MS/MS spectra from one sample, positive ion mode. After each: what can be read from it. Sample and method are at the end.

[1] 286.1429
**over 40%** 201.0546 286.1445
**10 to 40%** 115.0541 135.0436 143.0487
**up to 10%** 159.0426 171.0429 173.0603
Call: [M+H]+ of Piperine (C17H19NO3); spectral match. O=C(C=CC=Cc1ccc2c(c1)OCO2)N1CCCCC1 Isomers are not excluded. Compound class: Alkaloids and derivatives. Elutes at 35 s.
Peak formulas, by exact mass: 115.0541 = C9H7+; 135.0436 = C8H7O2+; 143.0487 = C10H7O+; 173.0603 = C11H9O2+; 201.0546 = C12H9O3+; 286.1445 = C17H20NO3+ precursor

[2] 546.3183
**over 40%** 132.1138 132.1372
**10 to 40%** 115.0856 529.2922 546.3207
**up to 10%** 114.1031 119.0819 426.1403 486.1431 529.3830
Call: Formula only (level 4): ion C24H45ClN7O5+; adduct uncertain. Elutes at 33 s.
Peak formulas, by exact mass: 114.1031 = C5H12N3+; 132.1138 = C5H14N3O+; 529.2922 = C24H42ClN6O5+; 546.3207 = C24H45ClN7O5+ precursor

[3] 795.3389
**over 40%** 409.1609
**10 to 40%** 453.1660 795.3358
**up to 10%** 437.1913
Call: The ion is C44H52NaO12+. (p = 0.96). Elutes at 32 s.
Peak formulas, by exact mass: 453.1660 = C27H26NaO5+; 795.3358 = C44H52NaO12+ precursor

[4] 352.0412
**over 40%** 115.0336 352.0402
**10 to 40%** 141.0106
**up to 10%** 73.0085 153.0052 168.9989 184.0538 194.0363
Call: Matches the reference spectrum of Meloxicam. Formula C14H13N3O4S2, ion [M+H]+, structure Cc1cnc(NC(=O)C2=C(O)c3ccccc3S(=O)(=O)N2C)s1. The spectrum does not separate it from Cc1cnc(NC(=O)C2C(=O)c3ccccc3S(=O)(=O)N2C)s1. Belongs to Benzothiazines. Elutes at 21 s.
Peak formulas, by exact mass: 115.0336 = C4H7N2S+; 153.0052 = C4H9O2S2+; 168.9989 = C4H9O3S2+; 184.0538 = C7H10N3OS+; 352.0402 = C14H14N3O4S2+ precursor

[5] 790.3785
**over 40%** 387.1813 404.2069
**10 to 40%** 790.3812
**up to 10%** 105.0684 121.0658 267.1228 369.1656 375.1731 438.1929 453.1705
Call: The ion is C44H56NO12+. Another ion of the same compound would help confirm this. (p = 0.92). Elutes at 34 s.
Peak formulas, by exact mass: 267.1228 = C14H19O5+; 387.1813 = C22H27O6+; 404.2069 = C22H30NO6+; 790.3812 = C44H56NO12+ precursor

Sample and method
Method: positive mode
Run type: pooled QC
Study: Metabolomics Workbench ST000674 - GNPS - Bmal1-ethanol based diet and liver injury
